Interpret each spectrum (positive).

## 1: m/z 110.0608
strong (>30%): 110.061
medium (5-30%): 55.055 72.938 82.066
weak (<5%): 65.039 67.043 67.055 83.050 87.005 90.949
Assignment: Main product ions: 83.050 C5H7O+, 82.066 C5H8N+, 65.039 C5H5+, 55.055 C4H7+. Ion formula C6H8NO+; adduct and structure open. Confidence 0.92. tR 0.2 min.

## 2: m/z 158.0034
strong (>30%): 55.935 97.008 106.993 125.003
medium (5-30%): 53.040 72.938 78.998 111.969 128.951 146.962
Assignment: Not annotated. tR 0.3 min.

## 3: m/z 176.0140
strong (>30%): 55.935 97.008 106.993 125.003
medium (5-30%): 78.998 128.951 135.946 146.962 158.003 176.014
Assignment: Unassigned. tR 0.4 min.

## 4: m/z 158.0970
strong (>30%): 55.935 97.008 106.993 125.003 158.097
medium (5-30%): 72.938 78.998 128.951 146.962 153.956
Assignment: Not annotated. tR 0.6 min.

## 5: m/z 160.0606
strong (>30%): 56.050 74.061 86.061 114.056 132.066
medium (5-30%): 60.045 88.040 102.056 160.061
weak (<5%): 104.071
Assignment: Assigned ions: 132.066 C5H10NO3+, 114.056 C5H8NO2+, 86.061 C4H8NO+, 74.061 C3H8NO+. Ion formula C6H10NO4+; adduct and structure open. Possibly formed in the source. Confidence 1.00. tR 0.9 min.

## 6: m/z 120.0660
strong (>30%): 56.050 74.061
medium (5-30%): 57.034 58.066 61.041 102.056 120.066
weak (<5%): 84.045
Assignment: Peaks explained: 102.056 C4H8NO2+, 74.061 C3H8NO+, 56.050 C3H6N+. Ion C4H10NO3+, likely [M+H]+ of C4H9NO3; structure open. Confidence 0.99. tR 1.0 min.
Candidates for C4H9NO3 [M+H]+, with the chance of each: 16% threonine, CC(O)C(N)C(=O)O; 84% none of these

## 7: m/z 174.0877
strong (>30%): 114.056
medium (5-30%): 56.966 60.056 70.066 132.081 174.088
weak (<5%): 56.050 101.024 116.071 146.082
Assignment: Fragment formulas: 114.056 C5H8NO2+, 70.066 C4H8N+. Ion formula C6H12N3O3+; adduct and structure open. Confidence 0.99. tR 1.1 min.
Candidates for C6H11N3O3 [M+H]+, with the chance of each: 41% 2-oxoarginine, N=C(N)NCCCC(=O)C(=O)O; 59% none of these

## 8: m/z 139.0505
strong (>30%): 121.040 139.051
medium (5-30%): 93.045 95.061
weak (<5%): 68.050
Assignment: Fragment formulas: 121.040 C6H5N2O+, 95.061 C5H7N2+, 93.045 C5H5N2+, 68.050 C4H6N+. Urocanic acid, C6H6N2O2, [M+H]+, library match (level 2). SMILES O=C(O)C=Cc1cnc[nH]1. tR 1.2 min.

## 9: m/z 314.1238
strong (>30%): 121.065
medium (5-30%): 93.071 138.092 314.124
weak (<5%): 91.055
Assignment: Neutral losses: C6H8O6 (an anhydro-hexuronic acid) to 138.092. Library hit: Tyramine glucuronide; C14H19NO7; [M+H]+; NCCc1ccc(OC2OC(C(=O)O)C(O)C(O)C2O)cc1. No standard was run, so an isomer is possible. tR 1.2 min.

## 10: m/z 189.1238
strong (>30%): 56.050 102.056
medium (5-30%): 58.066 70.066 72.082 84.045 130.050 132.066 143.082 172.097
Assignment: Assigned ions: 172.097 C8H14NO3+, 102.056 C4H8NO2+, 84.045 C4H6NO+, 58.066 C3H8N+, 56.050 C3H6N+. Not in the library, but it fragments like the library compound (CCCC(=O)NC(CCCNC(N)=O)C(=O)O) offset by -57.0215 = -C2H3NO. Formula C8H16N2O3, [M+H]+. The scaffold is a hypothesis. tR 1.2 min.

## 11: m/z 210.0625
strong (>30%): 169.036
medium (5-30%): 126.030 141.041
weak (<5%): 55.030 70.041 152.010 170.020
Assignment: Ion formula probably C7H8N5O3+. Confidence 0.76. tR 1.2 min.

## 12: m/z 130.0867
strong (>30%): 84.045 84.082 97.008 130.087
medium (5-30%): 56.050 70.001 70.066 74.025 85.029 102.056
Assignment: Peaks explained: 85.029 C4H5O2+, 84.082 C5H10N+, 84.045 C4H6NO+, 56.050 C3H6N+. Ion formula C6H12NO2+; adduct and structure open. Confidence 1.00. tR 1.3 min.
Candidates for C6H11NO2 [M+H]+, with the chance of each: 7% 2-iminohexanoic acid, CCCCC(=N)C(=O)O; 4% 2-imino-3-methylpentanoic acid, CCC(C)C(=N)C(=O)O; 89% none of these

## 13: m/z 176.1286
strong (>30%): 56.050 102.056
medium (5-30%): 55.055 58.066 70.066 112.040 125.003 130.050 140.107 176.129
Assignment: Ion C8H18NO3+, likely [M+H]+ of C8H17NO3; structure open. Confidence 0.95. tR 1.3 min.

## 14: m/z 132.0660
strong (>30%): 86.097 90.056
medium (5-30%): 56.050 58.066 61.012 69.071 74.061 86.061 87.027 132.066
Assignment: Fragments: 90.056 C3H8NO2+, 86.061 C4H8NO+, 74.061 C3H8NO+, 58.066 C3H8N+, 56.050 C3H6N+. Ion formula C5H10NO3+; adduct and structure open. Possibly formed in the source. Confidence 1.00. tR 1.3 min.

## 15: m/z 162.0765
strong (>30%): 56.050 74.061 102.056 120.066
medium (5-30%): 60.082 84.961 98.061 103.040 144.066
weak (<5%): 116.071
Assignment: Peaks explained: 120.066 C4H10NO3+, 102.056 C4H8NO2+, 98.061 C5H8NO+, 74.061 C3H8NO+, 60.082 C3H10N+, 56.050 C3H6N+. Ion C6H12NO4+, likely [M+H]+ of C6H11NO4; structure open. Confidence 0.99. tR 1.4 min.
Candidates for C6H11NO4 [M+H]+, with the chance of each: 16% N-acetyl-threonine, CC(=O)NC(C(=O)O)C(C)O; 84% none of these

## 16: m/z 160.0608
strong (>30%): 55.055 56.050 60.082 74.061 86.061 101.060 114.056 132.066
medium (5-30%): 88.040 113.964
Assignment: Peaks explained: 132.066 C5H10NO3+, 101.060 C5H9O2+, 86.061 C4H8NO+, 60.082 C3H10N+, 56.050 C3H6N+, 55.055 C4H7+. Ion formula C6H10NO4+; adduct and structure open. Possibly formed in the source. Confidence 0.99. tR 1.4 min.

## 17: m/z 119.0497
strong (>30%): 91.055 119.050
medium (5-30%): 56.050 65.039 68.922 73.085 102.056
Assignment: Main product ions: 91.055 C7H7+, 65.039 C5H5+. Ion formula C8H7O+; adduct and structure open. Confidence 0.99. tR 1.4 min.
Candidates for C8H8O2 [M+H-H2O]+, with the chance of each: 30% Phenylacetic acid, O=C(O)Cc1ccccc1; 70% none of these

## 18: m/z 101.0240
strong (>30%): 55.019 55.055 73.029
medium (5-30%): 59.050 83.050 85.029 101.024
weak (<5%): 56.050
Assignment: Fragments: 73.029 C3H5O2+, 55.019 C3H3O+. Ion formula C4H5O3+; adduct and structure open. Confidence 1.00. tR 1.7 min.
Candidates for C4H6O4 [M+H-H2O]+, with the chance of each: 30% Succinic acid, O=C(O)CCC(=O)O; 6% Methylmalonic acid, CC(C(=O)O)C(=O)O; 64% none of these

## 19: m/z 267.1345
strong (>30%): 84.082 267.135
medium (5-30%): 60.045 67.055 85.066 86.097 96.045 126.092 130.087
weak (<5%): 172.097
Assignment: Ion C13H19N2O4+, likely [M+H]+ of C13H18N2O4; structure open. Confidence 0.73. tR 1.7 min.
Candidates for C13H18N2O4 [M+H]+, with the chance of each: 12% CC(=O)NC(CCCCn1ccc(=O)cc1)C(=O)O (in silico); 3% CC(=O)NC(CCCC[n+]1cccc(O)c1)C(=O)[O-] (in silico); 85% none of these

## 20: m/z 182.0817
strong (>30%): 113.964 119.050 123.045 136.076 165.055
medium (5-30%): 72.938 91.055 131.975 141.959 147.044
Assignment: [M+H]+ of C9H11NO3: Tyrosine, NC(Cc1ccc(O)cc1)C(=O)O. Confidence 0.93. tR 1.8 min.
Candidates for C9H11NO3 [M+H]+, with the chance of each: 93% Tyrosine, NC(Cc1ccc(O)cc1)C(=O)O; 7% none of these

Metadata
Sample origin: Mus musculus
Instrument: Q Exactive
Preparation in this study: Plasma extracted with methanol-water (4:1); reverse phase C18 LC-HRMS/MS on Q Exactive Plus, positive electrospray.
Method: C18 positive, Q Exactive Plus
Health: healthy
Strain: C57Bl/6j
Material: blood plasma
Extract: methanol-water (4:1)
Treatment: control diet
Dataset: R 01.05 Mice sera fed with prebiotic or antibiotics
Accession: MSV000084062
